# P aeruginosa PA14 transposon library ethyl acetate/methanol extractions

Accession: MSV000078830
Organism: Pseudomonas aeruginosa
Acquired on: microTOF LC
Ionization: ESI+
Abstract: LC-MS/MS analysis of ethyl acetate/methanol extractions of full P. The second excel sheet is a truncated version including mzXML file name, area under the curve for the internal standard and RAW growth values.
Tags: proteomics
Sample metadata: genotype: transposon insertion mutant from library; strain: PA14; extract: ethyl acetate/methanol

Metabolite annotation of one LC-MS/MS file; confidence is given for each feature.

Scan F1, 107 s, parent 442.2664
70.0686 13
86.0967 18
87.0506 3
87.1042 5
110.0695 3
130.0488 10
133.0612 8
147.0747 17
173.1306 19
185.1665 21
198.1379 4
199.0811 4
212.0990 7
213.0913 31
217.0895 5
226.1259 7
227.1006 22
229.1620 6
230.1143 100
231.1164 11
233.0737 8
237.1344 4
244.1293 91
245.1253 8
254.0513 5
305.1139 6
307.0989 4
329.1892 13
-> Ion C20H36N5O6+, likely [M+H]+ of C20H35N5O6; structure open. Confidence 0.95.
Structure candidates for C20H35N5O6 [M+H]+, most likely first: 0.09 CCC(C)C(N)C(=O)NC(C(=O)N1CCCC1C(=O)NC(CC(N)=O)C(=O)O)C(C)C (in silico); 0.06 CC(C)CC(N)C(=O)NC(C(=O)N1CCCC1C(=O)NC(CC(N)=O)C(=O)O)C(C)C (in silico); 0.85 other
Peaks: m/z 329.1892 C19H25N2O3+; m/z 245.1253 C9H17N4O4+; m/z 244.1293 C10H18N3O4+; m/z 230.1143 C9H16N3O4+; m/z 226.1259 C8H20NO6+; m/z 213.0913 C14H13O2+; m/z 199.0811 C7H11N4O3+; m/z 185.1665 C10H21N2O+; m/z 173.1306 C13H17+; m/z 133.0612 C4H9N2O3+; m/z 130.0488 C5H8NO3+; m/z 86.0967 C5H12N+

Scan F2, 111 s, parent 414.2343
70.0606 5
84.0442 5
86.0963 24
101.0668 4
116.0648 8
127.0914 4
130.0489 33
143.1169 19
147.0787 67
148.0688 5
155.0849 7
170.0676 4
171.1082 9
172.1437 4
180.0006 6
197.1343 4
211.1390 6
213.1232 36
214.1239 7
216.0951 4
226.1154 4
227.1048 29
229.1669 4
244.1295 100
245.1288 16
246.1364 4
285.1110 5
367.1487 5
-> Ion C18H32N5O6+, likely [M+H]+ of C18H31N5O6; structure open. Class: Polypeptides. Confidence 0.96.
Structure candidates for C18H31N5O6 [M+H]+, most likely first: 0.11 CCC(C)C(NC(=O)CN)C(=O)N1CCCC1C(=O)NC(CCC(N)=O)C(=O)O (in silico); 0.10 CC(C)CC(NC(=O)CN)C(=O)N1CCCC1C(=O)NC(CCC(N)=O)C(=O)O (in silico); 0.79 other
Peaks: m/z 244.1295 C10H18N3O4+; m/z 213.1232 C10H17N2O3+; m/z 211.1390 C6H19N4O4+; m/z 155.0849 C12H11+; m/z 143.1169 C7H15N2O+; m/z 130.0489 C5H8NO3+; m/z 86.0963 C5H12N+; m/z 84.0442 C4H6NO+

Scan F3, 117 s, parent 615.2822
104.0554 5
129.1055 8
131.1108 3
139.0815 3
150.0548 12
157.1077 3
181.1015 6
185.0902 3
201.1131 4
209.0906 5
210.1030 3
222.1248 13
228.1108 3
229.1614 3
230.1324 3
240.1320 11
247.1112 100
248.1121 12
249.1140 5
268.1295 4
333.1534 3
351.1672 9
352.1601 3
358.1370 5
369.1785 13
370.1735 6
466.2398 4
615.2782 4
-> Ion C26H43N6O9S+, likely [M+H]+ of C26H42N6O9S; structure open. Class: Polypeptides. Confidence 0.93.
Structure candidates for C26H42N6O9S [M+H]+, most likely first: 0.20 CSCCC(NC(=O)C1CCCN1C(=O)C(CCC(=O)O)NC(=O)C(CCCCN)NC(=O)C1CCC(=O)N1)C(=O)O (in silico); 0.80 other
Peaks: m/z 615.2782 C26H43N6O9S+ (precursor); m/z 150.0548 C8H8NO2+

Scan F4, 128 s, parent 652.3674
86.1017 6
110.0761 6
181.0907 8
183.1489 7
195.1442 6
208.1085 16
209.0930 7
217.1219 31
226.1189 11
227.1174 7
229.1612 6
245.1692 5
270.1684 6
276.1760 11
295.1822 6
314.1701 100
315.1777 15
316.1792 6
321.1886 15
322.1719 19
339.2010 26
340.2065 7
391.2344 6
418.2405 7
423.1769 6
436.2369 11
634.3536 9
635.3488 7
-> Ion C30H50N7O9+, likely [M+H]+ of C30H49N7O9; structure open. Class: Polypeptides. Confidence 0.93.
Structure candidates for C30H49N7O9 [M+H]+, most likely first: 0.08 CC(C)CC(NC(=O)C1CCCN1C(=O)C(N)CCC(N)=O)C(=O)N1CCCC1C(=O)N1CCCC1C(=O)NC(C(=O)O)C(C)O (in silico); 0.04 CCC(C)C(NC(=O)C1CCCN1C(=O)C(N)CCC(N)=O)C(=O)N1CCCC1C(=O)N1CCCC1C(=O)NC(C(=O)O)C(C)O (in silico); 0.88 other
Peaks: m/z 634.3536 C30H48N7O8+ (H2O lost); m/z 423.1769 C20H27N2O8+; m/z 322.1719 C11H24N5O6+; m/z 295.1822 C19H23N2O+; m/z 245.1692 C9H21N6O2+; m/z 229.1612 C16H21O+; m/z 227.1174 C14H15N2O+; m/z 226.1189 C10H16N3O3+; m/z 209.0930 C10H13N2O3+; m/z 208.1085 C10H14N3O2+; m/z 195.1442 C6H19N4O3+; m/z 183.1489 C10H19N2O+

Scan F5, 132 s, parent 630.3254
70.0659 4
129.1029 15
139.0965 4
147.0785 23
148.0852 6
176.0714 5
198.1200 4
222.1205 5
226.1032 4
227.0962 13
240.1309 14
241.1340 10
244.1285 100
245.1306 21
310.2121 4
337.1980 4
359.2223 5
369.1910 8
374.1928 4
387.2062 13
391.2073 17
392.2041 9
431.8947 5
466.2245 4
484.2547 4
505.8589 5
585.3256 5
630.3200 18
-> Ion C30H44N7O8+, likely [M+H]+ of C30H43N7O8; structure open. Confidence 0.91.
Structure candidates for C30H43N7O8 [M+H]+, most likely first: 0.22 NCCCCC(NC(=O)C1CCC(=O)N1)C(=O)NC(Cc1ccccc1)C(=O)N1CCCC1C(=O)NC(CCC(N)=O)C(=O)O (in silico); 0.78 other
Peaks: m/z 630.3200 C30H44N7O8+ (precursor); m/z 241.1340 C15H17N2O+; m/z 240.1309 C6H18N5O5+; m/z 227.0962 C5H15N4O6+; m/z 222.1205 C6H16N5O4+; m/z 176.0714 C10H10NO2+; m/z 148.0852 C8H10N3+; m/z 139.0965 C6H11N4+; m/z 129.1029 C6H13N2O+; m/z 70.0659 C4H8N+

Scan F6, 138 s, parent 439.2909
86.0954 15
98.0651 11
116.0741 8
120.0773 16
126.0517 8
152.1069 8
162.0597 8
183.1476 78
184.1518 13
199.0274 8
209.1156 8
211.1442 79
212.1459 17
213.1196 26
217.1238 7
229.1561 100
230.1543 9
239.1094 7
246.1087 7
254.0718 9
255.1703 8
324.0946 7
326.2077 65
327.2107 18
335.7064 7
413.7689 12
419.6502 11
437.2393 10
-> Ion C22H39N4O5+, likely [M+H]+ of C22H38N4O5; structure open. Confidence 0.92.
Structure candidates for C22H38N4O5 [M+H]+, most likely first: 0.07 CCC(C)C(N)C(=O)N1CCCC1C(=O)NC(CC(C)C)C(=O)N1CCCC1C(=O)O (in silico); 0.06 CC(C)CC(N)C(=O)N1CCCC1C(=O)NC(CC(C)C)C(=O)N1CCCC1C(=O)O (in silico); 0.04 CCC(C)C(NC(=O)C1CCCN1C(=O)C(N)CC(C)C)C(=O)N1CCCC1C(=O)O (in silico); 0.83 other
Peaks: m/z 255.1703 C13H23N2O3+; m/z 246.1087 C9H16N3O5+; m/z 239.1094 C16H15O2+; m/z 230.1543 C15H20NO+; m/z 217.1238 C14H17O2+; m/z 213.1196 C5H17N4O5+; m/z 211.1442 C11H19N2O2+; m/z 183.1476 C10H19N2O+; m/z 152.1069 C9H14NO+; m/z 120.0773 C3H10N3O2+; m/z 86.0954 C5H12N+

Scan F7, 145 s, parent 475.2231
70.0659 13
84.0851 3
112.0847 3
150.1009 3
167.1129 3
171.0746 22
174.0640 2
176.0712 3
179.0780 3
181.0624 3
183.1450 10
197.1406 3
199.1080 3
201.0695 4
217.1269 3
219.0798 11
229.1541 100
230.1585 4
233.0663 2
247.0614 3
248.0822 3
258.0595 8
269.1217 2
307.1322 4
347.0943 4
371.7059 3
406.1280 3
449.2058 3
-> Ion C20H35N4O7S+, likely [M+H]+ of C20H34N4O7S; structure open. Confidence 0.93.
Structure candidates for C20H34N4O7S [M+H]+, most likely first: 0.10 CCC(C)C(NC(=O)C1CCCN1C(=O)C(CCSC)NC(=O)C(N)CC(=O)O)C(=O)O (in silico); 0.04 CSCCC(NC(=O)C(N)CC(=O)O)C(=O)N1CCCC1C(=O)NC(CC(C)C)C(=O)O (in silico); 0.86 other
Peaks: m/z 347.0943 C13H19N2O7S+; m/z 229.1541 C11H21N2O3+; m/z 171.0746 C7H11N2O3+; m/z 70.0659 C4H8N+

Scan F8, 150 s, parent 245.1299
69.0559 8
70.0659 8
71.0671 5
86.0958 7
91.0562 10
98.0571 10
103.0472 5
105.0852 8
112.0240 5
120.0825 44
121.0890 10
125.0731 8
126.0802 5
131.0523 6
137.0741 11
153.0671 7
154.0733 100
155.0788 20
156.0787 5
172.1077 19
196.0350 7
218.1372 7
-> cyclo(L-Phe-D-Pro), O=C1NC(Cc2ccccc2)C(=O)N2CCCC12 or a close isomer (C14H16N2O2, [M+H]+). Class: Carboxylic acids and derivatives. Confidence 0.96.
Structure candidates, most likely first: 0.42 cyclo(L-Phe-D-Pro), O=C1NC(Cc2ccccc2)C(=O)N2CCCC12 as [M+H]+; 0.03 Prolylyphenylalanine, O=C(O)C(Cc1ccccc1)NC(=O)C1CCCN1 as [M+H-H2O]+; 0.55 other
Peaks: m/z 153.0671 C7H9N2O2+ (C7H8 lost); m/z 120.0825 C8H10N+; m/z 86.0958 C5H12N+; m/z 70.0659 C4H8N+

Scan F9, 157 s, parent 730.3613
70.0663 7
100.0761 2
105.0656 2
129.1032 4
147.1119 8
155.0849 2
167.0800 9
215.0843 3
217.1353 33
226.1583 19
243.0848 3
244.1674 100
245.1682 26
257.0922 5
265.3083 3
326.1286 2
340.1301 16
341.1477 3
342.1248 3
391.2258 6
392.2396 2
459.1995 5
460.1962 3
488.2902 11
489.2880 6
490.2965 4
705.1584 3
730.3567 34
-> Ion C35H52N7O8S+, likely [M+H]+ of C35H51N7O8S; structure open. Confidence 0.92.
Structure candidates for C35H51N7O8S [M+H]+, most likely first: 0.23 CSCCC(NC(=O)C1CCC(=O)N1)C(=O)N1CCCC1C(=O)NC(Cc1ccccc1)C(=O)N1CCCC1C(=O)NC(CCCCN)C(=O)O (in silico); 0.77 other
Peaks: m/z 730.3567 C35H52N7O8S+ (precursor); m/z 226.1583 C16H20N+; m/z 147.1119 C6H15N2O2+; m/z 70.0663 C4H8N+

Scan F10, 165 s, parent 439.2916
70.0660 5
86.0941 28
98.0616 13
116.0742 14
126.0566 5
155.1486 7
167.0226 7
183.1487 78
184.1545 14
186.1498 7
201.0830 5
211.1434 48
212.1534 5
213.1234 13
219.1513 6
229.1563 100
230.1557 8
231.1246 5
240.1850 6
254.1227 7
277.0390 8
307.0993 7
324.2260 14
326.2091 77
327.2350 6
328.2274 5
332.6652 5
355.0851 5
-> Ion C22H39N4O5+, likely [M+H]+ of C22H38N4O5; structure open. Class: Polypeptides. Confidence 0.94.
Structure candidates for C22H38N4O5 [M+H]+, most likely first: 0.07 CCC(C)C(N)C(=O)N1CCCC1C(=O)NC(CC(C)C)C(=O)N1CCCC1C(=O)O (in silico); 0.06 CC(C)CC(N)C(=O)N1CCCC1C(=O)NC(CC(C)C)C(=O)N1CCCC1C(=O)O (in silico); 0.04 CCC(C)C(NC(=O)C1CCCN1C(=O)C(N)CC(C)C)C(=O)N1CCCC1C(=O)O (in silico); 0.83 other
Peaks: m/z 328.2274 C21H30NO2+; m/z 324.2260 C17H30N3O3+; m/z 230.1557 C15H20NO+; m/z 219.1513 C13H19N2O+; m/z 213.1234 C10H17N2O3+; m/z 211.1434 C11H19N2O2+; m/z 186.1498 C10H20NO2+; m/z 183.1487 C10H19N2O+; m/z 126.0566 C6H8NO2+; m/z 98.0616 C5H8NO+; m/z 70.0660 C4H8N+

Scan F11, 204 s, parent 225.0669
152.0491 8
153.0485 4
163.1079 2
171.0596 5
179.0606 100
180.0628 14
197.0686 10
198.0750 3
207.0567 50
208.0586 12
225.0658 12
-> C13H8N2O2, seen as [M+H]+; assigned to phenazine-1-carboxylic acid, O=C(O)c1cccc2nc3ccccc3nc12. Class: Diazanaphthalenes. Confidence 0.95.
Structure candidates for C13H8N2O2 [M+H]+, most likely first: 0.95 phenazine-1-carboxylic acid, O=C(O)c1cccc2nc3ccccc3nc12; 0.05 other
Peaks: m/z 225.0658 C13H9N2O2+ (precursor); m/z 207.0567 C13H7N2O+ (H2O lost); m/z 197.0686 C12H9N2O+ (CO lost); m/z 179.0606 C12H7N2+ (CH2O2 lost); m/z 152.0491 C11H6N+ (C2H3NO2 lost)

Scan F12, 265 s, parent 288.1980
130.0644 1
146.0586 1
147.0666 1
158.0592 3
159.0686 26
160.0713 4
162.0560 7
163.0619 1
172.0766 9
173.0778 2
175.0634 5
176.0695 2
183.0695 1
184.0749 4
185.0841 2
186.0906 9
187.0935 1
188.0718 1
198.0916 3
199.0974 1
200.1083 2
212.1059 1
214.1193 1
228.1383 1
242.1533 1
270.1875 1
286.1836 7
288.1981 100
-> Ion formula C18H26NO2+; adduct and structure open. Class: Quinolines and derivatives. Confidence 1.00.
Peaks: m/z 288.1981 C18H26NO2+ (precursor); m/z 270.1875 C18H24NO+ (H2O lost); m/z 200.1083 C13H14NO+ (C5H12O lost); m/z 188.0718 C11H10NO2+; m/z 186.0906 C12H12NO+; m/z 172.0766 C11H10NO+; m/z 162.0560 C9H8NO2+; m/z 158.0592 C10H8NO+; m/z 130.0644 C9H8N+

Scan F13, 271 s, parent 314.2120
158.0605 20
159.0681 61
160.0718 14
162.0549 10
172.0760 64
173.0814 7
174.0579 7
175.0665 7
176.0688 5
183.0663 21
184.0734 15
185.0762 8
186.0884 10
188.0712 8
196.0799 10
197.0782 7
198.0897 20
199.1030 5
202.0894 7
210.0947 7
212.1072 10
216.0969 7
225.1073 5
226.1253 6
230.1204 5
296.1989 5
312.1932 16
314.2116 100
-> Ion C20H28NO2+, likely [M+H]+ of C20H27NO2; structure open. Class: Quinolines and derivatives. Confidence 0.95.
Structure candidates for C20H27NO2 [M+H]+, most likely first: 0.14 CCCCCCCCCC=Cc1cc(=O)c2ccccc2n1O (in silico); 0.86 other
Peaks: m/z 314.2116 C20H28NO2+ (precursor); m/z 296.1989 C20H26NO+ (H2O lost); m/z 212.1072 C14H14NO+; m/z 198.0897 C13H12NO+; m/z 188.0712 C11H10NO2+; m/z 176.0688 C10H10NO2+; m/z 172.0760 C11H10NO+; m/z 162.0549 C9H8NO2+; m/z 158.0605 C10H8NO+

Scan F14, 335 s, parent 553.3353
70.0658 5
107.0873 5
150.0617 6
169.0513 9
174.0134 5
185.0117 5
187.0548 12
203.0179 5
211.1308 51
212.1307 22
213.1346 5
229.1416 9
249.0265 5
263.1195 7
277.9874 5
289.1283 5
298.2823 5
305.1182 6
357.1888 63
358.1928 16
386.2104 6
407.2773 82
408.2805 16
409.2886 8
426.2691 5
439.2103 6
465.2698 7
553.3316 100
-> Ion C28H50NaO9+, likely [M+Na]+ of C28H50O9; structure open. Class: Fatty Acyls. Confidence 0.94.
Structure candidates for C28H50O9 [M+Na]+, most likely first: 0.12 CCCCCCC=CCC(CC(=O)OC(CCCCCCC)CC(=O)O)OC1OC(C)C(O)C(O)C1O; 0.11 CCCCCCCC=CC(CC(=O)O)OC(=O)CC(CCCCCCC)OC1OC(C)C(O)C(O)C1O (in silico); 0.77 other
Peaks: m/z 553.3316 C28H50NaO9+ (precursor); m/z 409.2886 C22H42NaO5+; m/z 407.2773 C22H40NaO5+; m/z 305.1182 C11H22NaO8+; m/z 249.0265 C8H9O9+; m/z 169.0513 C8H9O4+; m/z 107.0873 C8H11+

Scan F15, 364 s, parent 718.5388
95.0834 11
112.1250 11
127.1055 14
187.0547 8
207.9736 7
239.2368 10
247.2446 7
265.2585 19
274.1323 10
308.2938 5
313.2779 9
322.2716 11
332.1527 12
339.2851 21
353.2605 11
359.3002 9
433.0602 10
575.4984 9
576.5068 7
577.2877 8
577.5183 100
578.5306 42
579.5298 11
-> Ion C39H77NO8P+, likely [M+H]+ of C39H76NO8P; structure open. Class: Glycerophospholipids. Confidence 0.98.
Peaks: m/z 578.5306 C33H73NO4P+; m/z 577.5183 C37H69O4+; m/z 576.5068 C33H71NO4P+; m/z 322.2716 C20H36NO2+; m/z 308.2938 C20H38NO+; m/z 247.2446 C18H31+; m/z 239.2368 C16H31O+
